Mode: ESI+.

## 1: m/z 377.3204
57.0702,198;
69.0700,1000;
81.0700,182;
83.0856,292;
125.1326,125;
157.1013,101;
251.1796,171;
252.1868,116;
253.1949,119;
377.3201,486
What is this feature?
Composition C28H41+; not identified further. Likely class: Steroids and steroid derivatives. Estimated probability 1.00. RT = 9.2 min.
Peaks: m/z 57.0702 C4H9+; m/z 69.0700 C5H9+; m/z 81.0700 C6H9+; m/z 83.0856 C6H11+; m/z 125.1326 C9H17+; m/z 157.1013 C12H13+; m/z 251.1796 C19H23+; m/z 252.1868 C19H24+•; m/z 253.1949 C19H25+; m/z 377.3201 C28H41+ (precursor)

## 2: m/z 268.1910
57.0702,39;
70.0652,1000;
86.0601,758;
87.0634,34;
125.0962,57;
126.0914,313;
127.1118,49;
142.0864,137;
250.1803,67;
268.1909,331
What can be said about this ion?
Composition C15H26NO3+; not identified further. Estimated probability 1.00. RT = 9.4 min.
Peaks: m/z 70.0652 C4H8N+; m/z 86.0601 C4H8NO+; m/z 125.0962 C8H13O+; m/z 126.0914 C7H12NO+; m/z 127.1118 C8H15O+; m/z 142.0864 C7H12NO2+; m/z 250.1803 C15H24NO2+ (H2O lost); m/z 268.1909 C15H26NO3+ (precursor)

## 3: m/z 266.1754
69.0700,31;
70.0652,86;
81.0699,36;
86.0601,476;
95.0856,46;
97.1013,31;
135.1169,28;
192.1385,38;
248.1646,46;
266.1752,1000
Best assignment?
Composition C15H24NO3+; not identified further. Estimated probability 1.00. RT = 9.2 min.
Peaks: m/z 69.0700 C5H9+; m/z 70.0652 C4H8N+; m/z 81.0699 C6H9+; m/z 86.0601 C4H8NO+; m/z 95.0856 C7H11+; m/z 97.1013 C7H13+; m/z 135.1169 C10H15+; m/z 192.1385 C12H18NO+ (C3H6O2 lost); m/z 248.1646 C15H22NO2+ (H2O lost); m/z 266.1752 C15H24NO3+ (precursor)

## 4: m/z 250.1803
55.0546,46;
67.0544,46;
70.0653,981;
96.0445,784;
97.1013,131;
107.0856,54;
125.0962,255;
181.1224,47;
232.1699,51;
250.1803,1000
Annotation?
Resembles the [M+H-H2O]+ spectrum of *N1C=CCC1 with * = one 11:1;O3 acyl chain (m/z 266.1751); the precursor differs by -O. (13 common, 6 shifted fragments) Ion formula C15H24NO2+. The link is tentative. RT = 9.2 min.
Peaks: m/z 55.0546 C4H7+; m/z 67.0544 C5H7+; m/z 70.0653 C4H8N+; m/z 96.0445 C5H6NO+; m/z 97.1013 C7H13+; m/z 107.0856 C8H11+; m/z 125.0962 C8H13O+; m/z 181.1224 C11H17O2+ (C4H7N lost); m/z 232.1699 C15H22NO+ (H2O lost); m/z 250.1803 C15H24NO2+ (precursor)

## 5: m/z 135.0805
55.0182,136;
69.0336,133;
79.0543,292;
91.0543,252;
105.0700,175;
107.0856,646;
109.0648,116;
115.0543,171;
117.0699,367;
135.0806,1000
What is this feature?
Composition C9H11O+; not identified further. Estimated probability 1.00. RT = 9.4 min.
Peaks: m/z 55.0182 C3H3O+ (C6H8 lost); m/z 69.0336 C4H5O+ (C5H6 lost); m/z 79.0543 C6H7+ (C3H4O lost); m/z 91.0543 C7H7+ (C2H4O lost); m/z 105.0700 C8H9+ (CH2O lost); m/z 107.0856 C8H11+ (CO lost); m/z 109.0648 C7H9O+ (C2H2 lost); m/z 117.0699 C9H9+ (H2O lost); m/z 135.0806 C9H11O+ (precursor)

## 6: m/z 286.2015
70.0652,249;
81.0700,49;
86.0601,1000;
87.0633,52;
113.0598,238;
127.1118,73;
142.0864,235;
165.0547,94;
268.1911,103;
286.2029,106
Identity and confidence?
Composition C15H28NO4+; not identified further. Likely class: Carboxylic acids and derivatives. Estimated probability 1.00. RT = 9.3 min.
Peaks: m/z 70.0652 C4H8N+; m/z 81.0700 C6H9+; m/z 86.0601 C4H8NO+; m/z 113.0598 C6H9O2+; m/z 127.1118 C8H15O+; m/z 142.0864 C7H12NO2+; m/z 268.1911 C15H26NO3+ (H2O lost); m/z 286.2029 C15H28NO4+ (precursor)

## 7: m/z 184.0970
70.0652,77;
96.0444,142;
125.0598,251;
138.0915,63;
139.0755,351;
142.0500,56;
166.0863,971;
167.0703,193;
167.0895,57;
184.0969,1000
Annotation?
C9H14NO3+; most likely C9H13NO3 as [M+H]+. No structure assigned. Estimated probability 0.79. RT = 9.2 min.
Candidates for C9H13NO3 [M+H]+, with the chance of each: 16% 3-Aipta, CC(=O)C1=C(O)C(C(C)C)NC1=O; 84% not listed
Peaks: m/z 70.0652 C4H8N+; m/z 96.0444 C5H6NO+ (C4H8O2 lost); m/z 125.0598 C7H9O2+ (C2H5NO lost); m/z 138.0915 C8H12NO+ (CH2O2 lost); m/z 139.0755 C8H11O2+ (CH3NO lost); m/z 142.0500 C6H8NO3+ (C3H6 lost); m/z 166.0863 C9H12NO2+ (H2O lost); m/z 167.0703 C9H11O3+ (NH3 lost); m/z 184.0969 C9H14NO3+ (precursor)

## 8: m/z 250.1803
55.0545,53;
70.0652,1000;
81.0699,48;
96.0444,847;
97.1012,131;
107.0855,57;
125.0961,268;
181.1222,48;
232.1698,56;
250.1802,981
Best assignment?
Composition C15H24NO2+; not identified further. Likely class: Organooxygen compounds. Estimated probability 1.00. RT = 9.4 min.
Peaks: m/z 55.0545 C4H7+; m/z 70.0652 C4H8N+; m/z 81.0699 C6H9+; m/z 96.0444 C5H6NO+; m/z 97.1012 C7H13+; m/z 107.0855 C8H11+; m/z 125.0961 C8H13O+; m/z 181.1222 C11H17O2+ (C4H7N lost); m/z 232.1698 C15H22NO+ (H2O lost); m/z 250.1802 C15H24NO2+ (precursor)

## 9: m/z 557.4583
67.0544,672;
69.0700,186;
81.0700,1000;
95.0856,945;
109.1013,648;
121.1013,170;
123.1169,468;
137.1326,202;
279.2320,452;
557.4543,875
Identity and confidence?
Composition C36H61O4+; not identified further. Likely class: Fatty Acyls. Estimated probability 1.00. RT = 9.3 min.
Peaks: m/z 67.0544 C5H7+; m/z 69.0700 C5H9+; m/z 81.0700 C6H9+; m/z 95.0856 C7H11+; m/z 109.1013 C8H13+; m/z 121.1013 C9H13+; m/z 123.1169 C9H15+; m/z 137.1326 C10H17+; m/z 279.2320 C18H31O2+; m/z 557.4543 C36H61O4+ (precursor)

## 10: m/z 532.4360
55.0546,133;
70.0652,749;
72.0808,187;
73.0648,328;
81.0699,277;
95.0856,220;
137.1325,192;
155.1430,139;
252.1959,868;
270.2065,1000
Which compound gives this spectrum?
Composition C33H58NO4+; not identified further. Estimated probability 0.98. RT = 9.3 min.
Peaks: m/z 55.0546 C4H7+; m/z 70.0652 C4H8N+; m/z 72.0808 C4H10N+; m/z 73.0648 C4H9O+; m/z 81.0699 C6H9+; m/z 95.0856 C7H11+; m/z 137.1325 C10H17+; m/z 155.1430 C10H19O+; m/z 252.1959 C15H26NO2+; m/z 270.2065 C15H28NO3+

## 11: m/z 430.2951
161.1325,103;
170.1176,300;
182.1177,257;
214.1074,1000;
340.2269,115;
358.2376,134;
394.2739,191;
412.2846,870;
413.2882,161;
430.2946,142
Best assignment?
C26H39NO4, [M+H]+, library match (level 2). SMILES CCC(C)c1c(O)c(C(=O)C2C3C(C)CC(C)CC3C=CC2C2(C)OC2C)c(O)n1C Regioisomers cannot be ruled out by MS2. RT = 9.4 min.
Peaks: m/z 161.1325 C12H17+; m/z 170.1176 C9H16NO2+; m/z 182.1177 C10H16NO2+; m/z 214.1074 C10H16NO4+; m/z 340.2269 C22H30NO2+ (C4H10O2 lost); m/z 358.2376 C22H32NO3+ (C4H8O lost); m/z 394.2739 C26H36NO2+ (2 H2O lost); m/z 412.2846 C26H38NO3+ (H2O lost); m/z 430.2946 C26H40NO4+ (precursor)

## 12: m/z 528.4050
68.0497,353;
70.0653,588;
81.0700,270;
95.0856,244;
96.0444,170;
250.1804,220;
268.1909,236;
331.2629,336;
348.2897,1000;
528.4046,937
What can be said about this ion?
Composition C33H54NO4+; not identified further. Estimated probability 0.94. RT = 9.2 min.
Peaks: m/z 68.0497 C4H6N+; m/z 70.0653 C4H8N+; m/z 81.0700 C6H9+; m/z 95.0856 C7H11+; m/z 96.0444 C5H6NO+; m/z 250.1804 C15H24NO2+; m/z 268.1909 C15H26NO3+; m/z 331.2629 C22H35O2+; m/z 348.2897 C22H38NO2+; m/z 528.4046 C33H54NO4+ (precursor)

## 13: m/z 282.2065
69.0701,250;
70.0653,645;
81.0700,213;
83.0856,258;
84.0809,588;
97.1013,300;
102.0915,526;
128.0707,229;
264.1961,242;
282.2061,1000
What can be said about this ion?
Composition C16H28NO3+; not identified further. Likely class: Pyrrolidines. Estimated probability 1.00. RT = 9.3 min.
Peaks: m/z 69.0701 C5H9+; m/z 70.0653 C4H8N+; m/z 81.0700 C6H9+; m/z 83.0856 C6H11+; m/z 84.0809 C5H10N+; m/z 97.1013 C7H13+; m/z 102.0915 C5H12NO+; m/z 128.0707 C6H10NO2+; m/z 264.1961 C16H26NO2+ (H2O lost); m/z 282.2061 C16H28NO3+ (precursor)

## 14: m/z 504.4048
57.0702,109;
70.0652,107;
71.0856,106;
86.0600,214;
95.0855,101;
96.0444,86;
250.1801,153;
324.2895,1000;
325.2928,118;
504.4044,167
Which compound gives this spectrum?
Composition C31H54NO4+; not identified further. This ion alone may not settle the call. Estimated probability 0.92. RT = 9.4 min.
Peaks: m/z 57.0702 C4H9+; m/z 70.0652 C4H8N+; m/z 71.0856 C5H11+; m/z 86.0600 C4H8NO+; m/z 95.0855 C7H11+; m/z 96.0444 C5H6NO+; m/z 250.1801 C15H24NO2+; m/z 324.2895 C20H38NO2+; m/z 504.4044 C31H54NO4+ (precursor)

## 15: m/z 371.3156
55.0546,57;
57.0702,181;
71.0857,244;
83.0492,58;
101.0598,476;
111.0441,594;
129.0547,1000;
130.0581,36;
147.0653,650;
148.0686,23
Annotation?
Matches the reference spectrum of Di(2-ethylhexyl) adipate. Formula C22H42O4, ion [M+H]+, structure CCCCC(CC)COC(=O)CCCCC(=O)OCC(CC)CCCC. Belongs to Fatty Acyls. RT = 9.2 min.
Peaks: m/z 55.0546 C4H7+; m/z 57.0702 C4H9+; m/z 71.0857 C5H11+; m/z 83.0492 C5H7O+; m/z 101.0598 C5H9O2+; m/z 111.0441 C6H7O2+; m/z 129.0547 C6H9O3+; m/z 147.0653 C6H11O4+

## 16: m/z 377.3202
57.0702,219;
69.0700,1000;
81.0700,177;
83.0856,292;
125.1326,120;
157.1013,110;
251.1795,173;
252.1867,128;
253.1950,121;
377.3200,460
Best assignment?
Composition C28H41+; not identified further. Likely class: Steroids and steroid derivatives. Estimated probability 1.00. RT = 9.4 min.
Peaks: m/z 57.0702 C4H9+; m/z 69.0700 C5H9+; m/z 81.0700 C6H9+; m/z 83.0856 C6H11+; m/z 125.1326 C9H17+; m/z 157.1013 C12H13+; m/z 251.1795 C19H23+; m/z 252.1867 C19H24+•; m/z 253.1950 C19H25+; m/z 377.3200 C28H41+ (precursor)

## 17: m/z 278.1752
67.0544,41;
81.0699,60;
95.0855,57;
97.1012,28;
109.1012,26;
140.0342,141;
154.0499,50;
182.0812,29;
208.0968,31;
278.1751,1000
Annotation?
C16H24NO3+; most likely C16H23NO3 as [M+H]+. No structure assigned. Estimated probability 0.91. RT = 9.4 min.
Candidates for C16H23NO3 [M+H]+, with the chance of each: 33% Cordypyridone B, C=CC1(C)CC(C)CC(C)C1c1c(O)ccn(O)c1=O; 16% CC1CC(C)C2c3c(ccn(O)c3=O)OC(C)C2(C)C1; 12% C=CCC1CC(C)CC(C)C1c1c(O)ccn(O)c1=O; 10% Hypocrellutin A, CC1CC(C)C2c3c(ccn(O)c3=O)OC(C)(C1)C2C; 29% not listed
Peaks: m/z 67.0544 C5H7+; m/z 81.0699 C6H9+; m/z 95.0855 C7H11+; m/z 97.1012 C7H13+; m/z 109.1012 C8H13+; m/z 140.0342 C6H6NO3+; m/z 154.0499 C7H8NO3+; m/z 182.0812 C9H12NO3+ (C7H12 lost); m/z 208.0968 C11H14NO3+ (C5H10 lost); m/z 278.1751 C16H24NO3+ (precursor)

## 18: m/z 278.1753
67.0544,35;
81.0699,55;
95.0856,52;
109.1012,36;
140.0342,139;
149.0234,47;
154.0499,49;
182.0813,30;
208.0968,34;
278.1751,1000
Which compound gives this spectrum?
C16H24NO3+; most likely C16H23NO3 as [M+H]+. No structure assigned. Estimated probability 0.90. RT = 9.2 min.
Candidates for C16H23NO3 [M+H]+, with the chance of each: 33% Cordypyridone B, C=CC1(C)CC(C)CC(C)C1c1c(O)ccn(O)c1=O; 16% CC1CC(C)C2c3c(ccn(O)c3=O)OC(C)C2(C)C1; 12% C=CCC1CC(C)CC(C)C1c1c(O)ccn(O)c1=O; 10% Hypocrellutin A, CC1CC(C)C2c3c(ccn(O)c3=O)OC(C)(C1)C2C; 29% not listed
Peaks: m/z 67.0544 C5H7+; m/z 81.0699 C6H9+; m/z 95.0856 C7H11+; m/z 109.1012 C8H13+; m/z 140.0342 C6H6NO3+; m/z 149.0234 C8H5O3+; m/z 154.0499 C7H8NO3+; m/z 182.0813 C9H12NO3+ (C7H12 lost); m/z 208.0968 C11H14NO3+ (C5H10 lost); m/z 278.1751 C16H24NO3+ (precursor)

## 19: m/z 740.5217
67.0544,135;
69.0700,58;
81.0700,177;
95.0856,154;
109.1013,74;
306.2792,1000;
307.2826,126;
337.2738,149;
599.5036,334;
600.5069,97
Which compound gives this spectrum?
Fragments are those of a phosphatidylethanolamine. Mass fits PE 36:4, C41H74NO8P, as [M+H]+. RT = 9.2 min.
Peaks: m/z 67.0544 C5H7+; m/z 69.0700 C5H9+; m/z 81.0700 C6H9+; m/z 95.0856 C7H11+; m/z 109.1013 C8H13+; m/z 306.2792 C20H36NO+; m/z 337.2738 C21H37O3+; m/z 599.5036 C39H67O4+

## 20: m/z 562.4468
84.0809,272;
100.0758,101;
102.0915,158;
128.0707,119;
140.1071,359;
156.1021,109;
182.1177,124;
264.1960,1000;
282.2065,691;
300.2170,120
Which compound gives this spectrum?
C34H60NO5+; most likely C34H59NO5 as [M+H]+. No structure assigned. Estimated probability 0.85. RT = 9.2 min.
Peaks: m/z 84.0809 C5H10N+; m/z 100.0758 C5H10NO+; m/z 102.0915 C5H12NO+; m/z 128.0707 C6H10NO2+; m/z 140.1071 C8H14NO+; m/z 156.1021 C8H14NO2+; m/z 182.1177 C10H16NO2+; m/z 264.1960 C16H26NO2+; m/z 282.2065 C16H28NO3+; m/z 300.2170 C16H30NO4+

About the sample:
Organism listed for the study: Alternaria
Instrument: Q Exactive
Study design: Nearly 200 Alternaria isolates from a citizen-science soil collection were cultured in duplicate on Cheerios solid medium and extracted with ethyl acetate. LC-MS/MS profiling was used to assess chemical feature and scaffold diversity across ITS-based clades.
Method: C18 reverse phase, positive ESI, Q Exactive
Time: 3 weeks
Material: fungal culture extract
Extract: ethyl acetate
Data set: Chemical and Genetic Fungal Diversity
Repository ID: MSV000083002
